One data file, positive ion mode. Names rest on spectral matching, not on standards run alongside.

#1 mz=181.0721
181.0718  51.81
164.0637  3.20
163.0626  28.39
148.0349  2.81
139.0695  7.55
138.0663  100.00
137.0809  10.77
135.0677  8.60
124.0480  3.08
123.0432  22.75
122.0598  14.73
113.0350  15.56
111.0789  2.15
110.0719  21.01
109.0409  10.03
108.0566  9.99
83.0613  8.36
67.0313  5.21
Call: Putatively Theobromine (C7H8N4O2, [M+H]+): Cn1cnc2c1c(=O)[nH]c(=O)n2C Isomers are not excluded. Class: Organoheterocyclic compounds / Imidazopyrimidines. Observed at 38 s.
Peak assignments: 181.0718 C7H9N4O2+ (precursor); 163.0626 C7H7N4O+ loss of H2O; 138.0663 C6H8N3O+ loss of HNCO; 135.0677 C6H7N4+ loss of CH2O2; 123.0432 C5H5N3O+•; 113.0350 C4H5N2O2+ loss of C3H4N2; 110.0719 C5H8N3+ loss of C2HNO2; 109.0409 C5H5N2O+ loss of C2H4N2O; 108.0566 C5H6N3+ loss of C2H3NO2; 83.0613 C4H7N2+ loss of C3H2N2O2

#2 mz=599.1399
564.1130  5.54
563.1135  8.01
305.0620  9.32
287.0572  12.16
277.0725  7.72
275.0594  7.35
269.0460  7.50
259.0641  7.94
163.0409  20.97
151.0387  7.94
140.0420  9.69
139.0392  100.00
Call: Not annotated. Observed at 47 s.

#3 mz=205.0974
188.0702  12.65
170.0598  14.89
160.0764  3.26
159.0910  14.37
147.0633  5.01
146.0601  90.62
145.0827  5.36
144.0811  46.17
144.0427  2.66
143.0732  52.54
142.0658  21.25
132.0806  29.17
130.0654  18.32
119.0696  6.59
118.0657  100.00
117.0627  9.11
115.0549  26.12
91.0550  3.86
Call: C11H12N2O2, seen as [M+H]+. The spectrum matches Tryptophan, NC(Cc1c[nH]c2ccccc12)C(=O)O (MSI level 2). Compound class: Organoheterocyclic compounds > Indoles and derivatives. Observed at 54 s.
Peak assignments: 188.0702 C11H10NO2+ loss of NH3; 170.0598 C11H8NO+ loss of H2O + NH3; 146.0601 C9H8NO+ loss of C2H5NO; 144.0811 C10H10N+ loss of CH3NO2; 143.0732 C10H9N+•; 142.0658 C10H8N+ loss of CH5NO2; 132.0806 C9H10N+ (*Cc1c[nH]c2ccccc12); 130.0654 C9H8N+ indolylmethyl (quinolinium); 118.0657 C8H8N+ (*c1c[nH]c2ccccc12); 115.0549 C9H7+ loss of C2H6N2O2; 91.0550 C7H7+

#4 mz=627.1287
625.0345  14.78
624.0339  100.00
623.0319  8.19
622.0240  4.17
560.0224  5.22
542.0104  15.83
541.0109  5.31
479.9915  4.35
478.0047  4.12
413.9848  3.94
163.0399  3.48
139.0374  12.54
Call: Not annotated. Observed at 50 s.

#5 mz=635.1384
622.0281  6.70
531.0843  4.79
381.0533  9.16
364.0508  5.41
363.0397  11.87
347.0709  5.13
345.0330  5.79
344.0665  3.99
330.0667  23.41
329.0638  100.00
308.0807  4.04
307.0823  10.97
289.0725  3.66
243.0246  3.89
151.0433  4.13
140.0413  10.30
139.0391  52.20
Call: Composition C30H28NaO14+; not identified further. Class: Flavonoids. Confidence 1.00. Observed at 87 s.
Peak assignments: 329.0638 C15H14NaO7+; 307.0823 C15H15O7+; 139.0391 C7H7O3+

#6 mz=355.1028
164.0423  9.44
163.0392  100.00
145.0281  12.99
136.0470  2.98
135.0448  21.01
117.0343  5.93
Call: C16H18O9, seen as [M+H]+. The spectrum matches Chlorogenic Acid, O=C(C=Cc1ccc(O)c(O)c1)OC1CC(O)(C(=O)O)CC(O)C1O (MSI level 2). Ambiguous: Cryptochlorogenic acid (O=C(C=Cc1ccc(O)c(O)c1)OC1C(O)CC(O)(C(=O)O)CC1O) fits too. (Organic oxygen compounds / Organooxygen compounds). Observed at 136 s.
Peak assignments: 163.0392 C9H7O3+; 145.0281 C9H5O2+; 135.0448 C8H7O2+; 117.0343 C8H5O+

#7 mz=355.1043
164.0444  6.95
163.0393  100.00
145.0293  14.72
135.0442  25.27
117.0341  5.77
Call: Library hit: Chlorogenic Acid; C16H18O9; [M+H]+; O=C(C=Cc1ccc(O)c(O)c1)OC1CC(O)(C(=O)O)CC(O)C1O. Ambiguous: Cryptochlorogenic acid (O=C(C=Cc1ccc(O)c(O)c1)OC1C(O)CC(O)(C(=O)O)CC1O) fits too. Belongs to Organooxygen compounds. Observed at 135 s.
Peak assignments: 163.0393 C9H7O3+; 145.0293 C9H5O2+; 135.0442 C8H7O2+; 117.0341 C8H5O+

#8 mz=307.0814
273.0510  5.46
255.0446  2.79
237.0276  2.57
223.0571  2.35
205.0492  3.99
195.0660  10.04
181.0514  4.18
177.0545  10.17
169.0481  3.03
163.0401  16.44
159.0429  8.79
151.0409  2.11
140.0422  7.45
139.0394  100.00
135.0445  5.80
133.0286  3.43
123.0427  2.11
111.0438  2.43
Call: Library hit: Epigallocatechin; C15H14O7; [M+H]+; Oc1cc(O)c2c(c1)OC(c1cc(O)c(O)c(O)c1)C(O)C2. Isomers are not excluded. Belongs to Phenylpropanoids and polyketides / Flavonoids. Observed at 39 s.
Peak assignments: 205.0492 C11H9O4+; 195.0660 C10H11O4+; 177.0545 C10H9O3+; 163.0401 C9H7O3+; 139.0394 C7H7O3+; 135.0445 C8H7O2+; 133.0286 C8H5O2+; 111.0438 C6H7O2+

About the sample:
Source given for the study: food metagenome
Mass spectrometer: maXis
Preparation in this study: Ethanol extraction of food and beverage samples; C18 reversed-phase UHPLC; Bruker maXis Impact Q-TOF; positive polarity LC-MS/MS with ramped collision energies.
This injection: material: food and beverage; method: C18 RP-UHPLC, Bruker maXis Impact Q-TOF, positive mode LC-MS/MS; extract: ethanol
Dataset: Global Foodomics dataset 3500
